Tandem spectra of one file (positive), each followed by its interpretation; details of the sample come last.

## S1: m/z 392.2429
**++++ (50-100%)** 392.2425 [precursor]
**+++ (15-50%)** 315.1943, 287.2001 [C19H27O2+], 271.2057 [C19H27O+], 269.1896 [C19H25O+], 251.1788 [C19H23+], 241.1944 [C18H25+], 149.0960 [C10H13O+], 147.0803 [C10H11O+], 121.1013, 107.0857 [C8H11+], 74.0969 [C4H12N+], 60.0450 [C2H6NO+], 58.0658 [C3H8N+]
**++ (4-15%)** 374.2320 [C22H32NO4+ loss of H2O], 332.2218 [C20H30NO3+ loss of C2H4O2], 299.2002 [C20H27O2+ loss of C2H7NO3], 253.1947 [C19H25+], 159.1168, 133.1011, 109.1014 [C8H13+], 95.0859 [C7H11+]
Annotation: Composition C22H34NO5+; not identified further. (p = 1.00). Observed at 3.9 min.

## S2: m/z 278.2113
**++++ (50-100%)** 278.2112 [precursor]
**+++ (15-50%)** 220.2057 [C15H26N+ loss of C2H2O2], 219.1742 [C15H23O+ loss of C2H5NO], 203.1794 [C15H23+ loss of C2H5NO2], 201.1637 [C15H21+ loss of C2H7NO2], 161.1326, 159.1168, 147.1168, 145.1012, 121.1013, 119.0857 [C9H11+], 109.1014 [C8H13+], 105.0702 [C8H9+], 95.0859 [C7H11+], 60.0450 [C2H6NO+]
**++ (4-15%)** 163.1117 [C11H15O+], 135.1167, 133.1010, 107.0858 [C8H11+], 99.0809 [C6H11O+], 93.0703 [C7H9+], 81.0704 [C6H9+]
Annotation: Composition C17H28NO2+; not identified further. (p = 0.95). Observed at 3.9 min.

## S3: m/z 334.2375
**++++ (50-100%)** 231.1378 [C15H19O2+], 60.0450 [C2H6NO+]
**+++ (15-50%)** 334.2375 [precursor], 276.1961 [C17H26NO2+ loss of C3H6O], 275.2000 [C18H27O2+ loss of C2H5NO], 232.1407, 159.1168, 145.1011, 133.1013, 121.1014, 109.1016 [C8H13+], 107.0858 [C8H11+], 95.0860 [C7H11+], 93.0703 [C7H9+], 58.0658 [C3H8N+]
**++ (4-15%)** 229.1949 [C17H25+], 201.1635 [C15H21+], 161.1323, 119.0856 [C9H11+], 105.0703 [C8H9+], 81.0704 [C6H9+], 74.0970 [C4H12N+]
Annotation: Composition C20H32NO3+; not identified further. (p = 1.00). Observed at 3.9 min.

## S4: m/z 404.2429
**++++ (50-100%)** 269.1887, 267.1735, 249.1634, 107.0859 [C8H11+], 100.0759, 74.0970, 60.0450, 58.0658
**+++ (15-50%)** 327.1927, 286.1868, 251.1784, 159.1171, 147.1167, 147.0800 [C10H11O+], 145.1013, 133.1011, 121.1013, 109.1015 [C8H13+], 95.0859 [C7H11+], 93.0703 [C7H9+], 81.0705 [C6H9+], 70.0657
Annotation: Composition C23H34NO5+; not identified further. (p = 0.95). Observed at 3.9 min.

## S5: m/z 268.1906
**++++ (50-100%)** 191.1431 [C13H19O+ loss of C2H7NO2], 173.1325, 133.1013, 131.0857, 60.0451
**+++ (15-50%)** 209.1319, 171.1169, 159.1167, 149.0964 [C10H13O+], 147.1167, 147.0804 [C10H11O+], 145.1010, 121.1017, 109.1015 [C8H13+], 107.0859 [C8H11+], 105.0702 [C8H9+], 99.0445 [C5H7O2+], 95.0859 [C7H11+], 93.0703 [C7H9+], 85.0653 [C5H9O+], 81.0704 [C6H9+], 74.0971
Annotation: Composition C15H26NO3+; not identified further. (p = 1.00). Observed at 3.9 min.

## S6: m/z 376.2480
**++++ (50-100%)** 376.2480 [precursor], 299.2003 [C20H27O2+ loss of C2H7NO2]
**+++ (15-50%)** 334.2372 [C20H32NO3+ loss of C2H2O], 317.2101, 300.2031, 271.2053 [C19H27O+], 253.1948 [C19H25+], 149.0961 [C10H13O+], 145.1012, 123.1170, 100.0761 [C5H10NO+], 60.0450 [C2H6NO+], 58.0658 [C3H8N+]
**++ (4-15%)** 318.2111, 243.2108 [C18H27+], 211.1481 [C16H19+], 197.1324 [C15H17+], 147.1167, 133.1011, 121.1013, 109.1015 [C8H13+], 107.0858 [C8H11+]
Annotation: Composition C22H34NO4+; not identified further. (p = 0.99). Observed at 4.0 min.

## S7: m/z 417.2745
**++++ (50-100%)** 299.2003 [C20H27O2+]
**+++ (15-50%)** 300.2034, 290.2113 [C18H28NO2+], 253.1947 [C19H25+], 213.1636 [C16H21+], 145.1012, 58.0658 [C3H8N+]
**++ (4-15%)** 417.2709 [precursor], 358.2370 [C22H32NO3+ loss of C2H5NO], 318.2062 [C19H28NO3+ loss of C5H9NO], 316.2272 [C20H30NO2+], 312.2316 [C21H30NO+], 272.2006 [C18H26NO+], 270.1857 [C18H24NO+], 259.1689 [C17H23O2+], 245.1536 [C16H21O2+], 171.1167, 147.1169, 131.0857, 100.0761 [C5H10NO+], 72.0814 [C4H10N+], 60.0451 [C2H6NO+]
Annotation: Composition C24H37N2O4+; not identified further. This ion alone may not settle the call. (p = 0.96). Observed at 3.9 min.

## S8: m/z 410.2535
**++++ (50-100%)** 410.2534 [precursor], 74.0970 [C4H12N+]
**+++ (15-50%)** 147.0804 [C10H11O+]
**++ (4-15%)** 392.2431 [C22H34NO5+ loss of H2O], 333.2028, 332.2218 [C20H30NO3+ loss of C2H6O3], 315.1960 [C20H27O3+ loss of C2H9NO3], 287.1991, 269.1892, 267.1741 [C19H23O+], 251.1779, 216.1231 [C10H18NO4+], 161.1327, 159.1171, 133.1014, 123.1169, 121.1010, 107.0857 [C8H11+], 101.0601 [C5H9O2+], 95.0859 [C7H11+], 60.0450 [C2H6NO+], 58.0658 [C3H8N+]
Annotation: Composition C22H36NO6+; not identified further. (p = 0.99). Observed at 3.9 min.

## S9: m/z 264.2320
**++++ (50-100%)** 264.2318 [precursor]
**++ (4-15%)** 246.2215 [C17H28N+ loss of H2O], 189.1638 [C14H21+ loss of C3H9NO], 149.1326, 147.1168, 133.1011, 121.1012, 119.0857 [C9H11+], 107.0859 [C8H11+], 93.0703 [C7H9+], 81.0704 [C6H9+], 70.0657 [C4H8N+]
**+ (0-4%)** 145.1012, 135.1170, 109.1015 [C8H13+], 105.0702 [C8H9+], 99.0443, 95.0860 [C7H11+], 74.0970 [C4H12N+], 69.0707 [C5H9+], 60.0451 [C2H6NO+], 58.0658 [C3H8N+]
Annotation: Composition C17H30NO+; not identified further. (p = 0.99). Observed at 3.9 min.

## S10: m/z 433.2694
**++++ (50-100%)** 74.0970 [C4H12N+], 58.0658 [C3H8N+]
**+++ (15-50%)** 433.2740 [precursor], 374.2330 [C22H32NO4+ loss of C2H5NO], 357.2080, 315.1938, 299.1986, 297.1835, 269.1897 [C19H25O+], 253.1935, 251.1794 [C19H23+], 149.0959 [C10H13O+], 145.1013, 133.1010, 121.1015, 109.1013 [C8H13+], 107.0859 [C8H11+], 100.0758 [C5H10NO+], 95.0859 [C7H11+], 60.0451 [C2H6NO+], 57.0706 [C4H9+]
**++ (4-15%)** 316.2276 [C20H30NO2+]
Annotation: Composition C24H37N2O5+; not identified further. This ion alone may not settle the call. (p = 0.98). Observed at 3.9 min.

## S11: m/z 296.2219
**++++ (50-100%)** 145.1011
**++ (4-15%)** 284.1770, 253.1947, 211.1480 [C16H19+ loss of CH11NO3], 201.1637 [C15H21+ loss of C2H9NO3], 197.1322 [C15H17+ loss of C2H13NO3], 180.1749 [C12H22N+], 171.1170, 169.1014, 159.1167, 147.1167, 133.1011, 131.0855, 121.1013, 119.0857 [C9H11+], 109.1014 [C8H13+], 107.0859 [C8H11+], 105.0701 [C8H9+], 95.0859 [C7H11+], 93.0703 [C7H9+], 74.0970, 60.0450
Annotation: Composition C17H30NO3+; not identified further. (p = 0.94). Observed at 3.9 min.

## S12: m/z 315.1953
**++++ (50-100%)** 213.1637 [C16H21+], 187.1118 [C13H15O+]
**+++ (15-50%)** 315.1926 [precursor], 272.2017, 269.1895 [C19H25O+ loss of CH2O2], 259.1688 [C17H23O2+ loss of C3H4O], 157.1013, 149.0961 [C10H13O+], 147.0804 [C10H11O+], 145.1012, 133.1013, 121.1013, 107.0858 [C8H11+]
**++ (4-15%)** 215.1788 [C16H23+], 197.1324 [C15H17+], 171.1167, 159.1167, 131.0857, 119.0856 [C9H11+], 109.1015 [C8H13+], 95.0860 [C7H11+], 74.0969
Annotation: Composition C20H27O3+; not identified further. (p = 0.99). Observed at 3.9 min.

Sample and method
Source given for the study: environmental samples
Acquired on: Q Exactive HF
Preparation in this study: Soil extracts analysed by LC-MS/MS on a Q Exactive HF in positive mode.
Method: positive mode LC-MS/MS, Q Exactive HF
Setting: forest
Material: forest soil
Data set: Tuebingen Forest Soil Meta-Metabolome
